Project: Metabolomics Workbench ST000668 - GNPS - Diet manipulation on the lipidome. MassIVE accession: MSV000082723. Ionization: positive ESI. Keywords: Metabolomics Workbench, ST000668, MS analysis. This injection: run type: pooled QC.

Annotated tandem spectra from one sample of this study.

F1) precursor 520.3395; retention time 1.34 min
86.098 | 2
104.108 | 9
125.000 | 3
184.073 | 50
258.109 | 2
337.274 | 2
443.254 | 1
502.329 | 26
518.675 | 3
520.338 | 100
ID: lysophosphatidylcholine; LPC 18:2; C26H50NO7P; [M+H]+. The chain is known only by its carbons and double bonds.
Peak assignments: 104.108 = C5H14NO+ | 125.000 = C2H6O4P+ | 184.073 = C5H15NO4P+ | 337.274 = C21H37O3+ | 502.329 = C26H49NO6P+ (H2O lost) | 520.338 = C26H51NO7P+ (precursor)

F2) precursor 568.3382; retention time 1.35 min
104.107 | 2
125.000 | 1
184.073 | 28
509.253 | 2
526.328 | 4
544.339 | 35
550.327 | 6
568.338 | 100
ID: lysophosphatidylcholine; LPC 22:6; C30H50NO7P; [M+H]+. The chain is known only by its carbons and double bonds.
Peak assignments: 104.107 = C5H14NO+ | 184.073 = C5H15NO4P+ | 526.328 = C28H49NO6P+ (C2H2O lost) | 550.327 = C30H49NO6P+ (H2O lost) | 568.338 = C30H51NO7P+ (precursor)

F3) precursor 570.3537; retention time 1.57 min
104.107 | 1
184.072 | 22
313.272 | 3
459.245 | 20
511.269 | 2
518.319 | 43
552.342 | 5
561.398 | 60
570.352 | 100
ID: lysophosphatidylcholine; LPC 22:5; C30H52NO7P; [M+H]+.
Peak assignments: 184.072 = C5H15NO4P+ | 313.272 = C19H37O3+ | 518.319 = C26H49NO7P+ (C4H4 lost) | 552.342 = C30H51NO6P+ (H2O lost) | 570.352 = C30H53NO7P+ (precursor)

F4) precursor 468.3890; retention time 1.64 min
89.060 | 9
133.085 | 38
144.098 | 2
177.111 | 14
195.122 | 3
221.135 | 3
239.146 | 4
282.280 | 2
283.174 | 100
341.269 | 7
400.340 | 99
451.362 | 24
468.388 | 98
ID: Composition C24H54NO7+; not identified further. Class: Organooxygen compounds.
Peak assignments: 283.174 = C12H27O7+ | 400.340 = C23H46NO4+ (CH8O3 lost) | 451.362 = C24H51O7+ (NH3 lost) | 468.388 = C24H54NO7+ (precursor)

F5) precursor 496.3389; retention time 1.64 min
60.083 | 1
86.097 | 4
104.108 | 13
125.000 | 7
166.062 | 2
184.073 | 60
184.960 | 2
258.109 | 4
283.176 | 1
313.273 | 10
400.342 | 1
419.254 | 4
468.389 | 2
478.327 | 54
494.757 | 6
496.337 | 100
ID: LPC 16:0, C24H50NO7P, [M+H]+; lysophosphatidylcholine by its class-specific fragments.
Peak assignments: 86.097 = C5H12N+ | 104.108 = C5H14NO+ | 125.000 = C2H6O4P+ | 184.073 = C5H15NO4P+ | 258.109 = C8H21NO6P+ | 313.273 = C19H37O3+ | 419.254 = C21H40O6P+ (C3H11NO lost) | 478.327 = C24H49NO6P+ (H2O lost) | 496.337 = C24H51NO7P+ (precursor)

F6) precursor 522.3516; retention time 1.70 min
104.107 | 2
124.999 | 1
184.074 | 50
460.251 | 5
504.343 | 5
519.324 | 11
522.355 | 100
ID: lysophosphatidylcholine; LPC 18:1; C26H52NO7P; [M+H]+. Double-bond position and branching are not determined.
Peak assignments: 184.074 = C5H15NO4P+ | 504.343 = C26H51NO6P+ (H2O lost) | 522.355 = C26H53NO7P+ (precursor)

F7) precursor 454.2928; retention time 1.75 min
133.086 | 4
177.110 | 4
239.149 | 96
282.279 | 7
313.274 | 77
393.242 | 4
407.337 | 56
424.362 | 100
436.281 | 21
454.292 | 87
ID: Lipid: LPE 16:0 (C21H44NO7P, [M+H]+). The spectrum gives chain length, not branching or attachment site.
Peak assignments: 282.279 = C18H36NO+ | 313.274 = C19H37O3+ | 393.242 = C19H38O6P+ (C2H7NO lost) | 436.281 = C21H43NO6P+ (H2O lost) | 454.292 = C21H45NO7P+ (precursor)

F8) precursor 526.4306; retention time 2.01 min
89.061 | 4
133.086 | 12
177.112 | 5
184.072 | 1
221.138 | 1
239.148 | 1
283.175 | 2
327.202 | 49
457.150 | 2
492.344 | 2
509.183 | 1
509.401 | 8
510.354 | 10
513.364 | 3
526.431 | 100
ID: Ion C27H60NO8+, likely [M+NH4]+ of C27H56O8; structure open. Class: Organooxygen compounds.
Peak assignments: 327.202 = C14H31O8+ | 509.401 = C27H57O8+ (NH3 lost) | 526.431 = C27H60NO8+ (precursor)

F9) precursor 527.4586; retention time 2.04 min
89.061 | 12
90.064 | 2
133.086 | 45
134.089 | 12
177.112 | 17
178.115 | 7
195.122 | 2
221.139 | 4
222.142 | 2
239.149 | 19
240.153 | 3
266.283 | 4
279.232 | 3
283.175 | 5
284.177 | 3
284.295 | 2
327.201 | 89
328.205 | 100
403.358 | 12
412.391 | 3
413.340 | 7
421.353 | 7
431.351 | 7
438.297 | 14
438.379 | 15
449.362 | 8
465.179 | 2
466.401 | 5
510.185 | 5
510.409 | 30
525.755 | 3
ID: No confident match or formula.

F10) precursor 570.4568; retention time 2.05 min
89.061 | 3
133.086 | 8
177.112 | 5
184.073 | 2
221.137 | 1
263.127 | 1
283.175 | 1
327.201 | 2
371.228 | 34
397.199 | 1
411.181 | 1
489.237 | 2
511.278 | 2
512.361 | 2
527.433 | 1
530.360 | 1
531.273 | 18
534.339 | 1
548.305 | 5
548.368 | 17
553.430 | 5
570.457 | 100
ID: Ion C29H64NO9+, likely [M+NH4]+ of C29H60O9; structure open.
Ranked candidates for C29H60O9 [M+NH4]+: CCCCCCCCCCCC(C)OCCOCCOCCOCCOCCOCCOCCOCCO 28% | CCCCCCCCCCCCCOCCOCCOCCOCCOCCOCCOCCOCCO 8% | CC(C)CCCCCCCCCCOCCOCCOCCOCCOCCOCCOCCOCCO 5% | none of these 59%
Peak assignments: 89.061 = C4H9O2+ | 133.086 = C6H13O3+ | 177.112 = C8H17O4+ | 327.201 = C14H31O8+ | 371.228 = C16H35O9+ | 553.430 = C29H61O9+ (NH3 lost) | 570.457 = C29H64NO9+ (precursor)

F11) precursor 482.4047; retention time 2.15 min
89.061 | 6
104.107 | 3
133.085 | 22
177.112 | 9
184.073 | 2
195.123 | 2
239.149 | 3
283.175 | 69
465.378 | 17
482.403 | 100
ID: Ion C25H56NO7+, likely [M+NH4]+ of C25H52O7; structure open.
Ranked candidates for C25H52O7 [M+NH4]+: CCCCCCCCCCCCCOCCOCCOCCOCCOCCOCCO 22% | CCCCCCCCCCCC(C)OCCOCCOCCOCCOCCOCCO (in silico) 10% | none of these 68%
Peak assignments: 283.175 = C12H27O7+ | 465.378 = C25H53O7+ (NH3 lost) | 482.403 = C25H56NO7+ (precursor)

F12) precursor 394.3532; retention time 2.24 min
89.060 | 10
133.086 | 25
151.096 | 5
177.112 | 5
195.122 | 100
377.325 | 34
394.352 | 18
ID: Ion C21H48NO5+, likely [M+NH4]+ of C21H44O5; structure open. Class: Organooxygen compounds.
Ranked candidates for C21H44O5 [M+NH4]+: 2-[2-[2-(2-tridecoxyethoxy)ethoxy]ethoxy]ethanol, CCCCCCCCCCCCCOCCOCCOCCOCCO 26% | 2-[2-[2-[2-(11-methyldodecoxy)ethoxy]ethoxy]ethoxy]ethanol, CC(C)CCCCCCCCCCOCCOCCOCCOCCO 3% | none of these 71%
Peak assignments: 151.096 = C6H15O4+ | 195.122 = C8H19O5+ | 377.325 = C21H45O5+ (NH3 lost) | 394.352 = C21H48NO5+ (precursor)

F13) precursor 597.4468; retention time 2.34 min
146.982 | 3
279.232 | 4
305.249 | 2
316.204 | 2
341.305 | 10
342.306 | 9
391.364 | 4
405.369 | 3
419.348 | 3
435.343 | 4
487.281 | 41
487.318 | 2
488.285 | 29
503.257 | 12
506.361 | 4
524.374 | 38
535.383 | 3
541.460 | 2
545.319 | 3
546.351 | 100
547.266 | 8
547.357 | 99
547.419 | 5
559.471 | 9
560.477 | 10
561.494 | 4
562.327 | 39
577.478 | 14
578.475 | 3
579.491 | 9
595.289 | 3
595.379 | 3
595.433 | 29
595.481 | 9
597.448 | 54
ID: Not annotated.

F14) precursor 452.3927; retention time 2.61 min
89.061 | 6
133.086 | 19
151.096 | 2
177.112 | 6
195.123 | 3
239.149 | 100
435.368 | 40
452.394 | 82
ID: Ion C24H54NO6+, likely [M+NH4]+ of C24H50O6; structure open. Class: Organooxygen compounds.
Ranked candidates for C24H50O6 [M+NH4]+: CCCCCCCCCCCCCCOCCOCCOCCOCCOCCO 43% | CCCCCCCCCCCCC(C)OCCOCCOCCOCCOCCO (in silico) 5% | none of these 52%
Peak assignments: 239.149 = C10H23O6+ | 435.368 = C24H51O6+ (NH3 lost) | 452.394 = C24H54NO6+ (precursor)

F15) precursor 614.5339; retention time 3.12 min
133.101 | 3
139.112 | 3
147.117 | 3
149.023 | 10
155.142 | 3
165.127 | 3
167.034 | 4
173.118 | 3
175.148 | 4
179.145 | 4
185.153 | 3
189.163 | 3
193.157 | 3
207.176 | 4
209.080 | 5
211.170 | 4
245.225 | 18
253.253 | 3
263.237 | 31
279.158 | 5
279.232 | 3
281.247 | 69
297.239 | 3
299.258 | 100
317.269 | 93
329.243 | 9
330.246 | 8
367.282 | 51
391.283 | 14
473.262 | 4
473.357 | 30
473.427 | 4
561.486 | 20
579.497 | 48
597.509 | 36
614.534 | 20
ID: Composition C36H72NO6+; not identified further.
Peak assignments: 149.023 = C8H5O3+ | 209.080 = C11H13O4+ | 245.225 = C18H29+ | 263.237 = C18H31O+ | 279.158 = C16H23O4+ | 281.247 = C18H33O2+ | 299.258 = C18H35O3+ | 317.269 = C18H37O4+ | 561.486 = C36H65O4+ (2 H2O + NH3 lost) | 579.497 = C36H67O5+ (H2O + NH3 lost) | 597.509 = C36H69O6+ (NH3 lost) | 614.534 = C36H72NO6+ (precursor)

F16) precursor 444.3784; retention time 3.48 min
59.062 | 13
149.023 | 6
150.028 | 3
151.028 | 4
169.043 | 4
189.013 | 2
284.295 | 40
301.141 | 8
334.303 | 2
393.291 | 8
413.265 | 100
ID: No confident match or formula.

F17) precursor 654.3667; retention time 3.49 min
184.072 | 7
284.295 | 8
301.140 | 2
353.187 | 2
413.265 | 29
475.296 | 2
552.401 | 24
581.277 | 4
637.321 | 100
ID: Not annotated.

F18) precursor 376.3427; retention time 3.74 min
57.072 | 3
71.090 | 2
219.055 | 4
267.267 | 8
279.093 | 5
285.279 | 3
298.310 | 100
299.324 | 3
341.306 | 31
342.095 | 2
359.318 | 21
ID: Composition C21H46NO4+; not identified further. Class: Glycerolipids.
Peak assignments: 267.267 = C18H35O+ | 298.310 = C19H40NO+ (C2H6O3 lost) | 341.306 = C21H41O3+ (H2O + NH3 lost) | 359.318 = C21H43O4+ (NH3 lost)
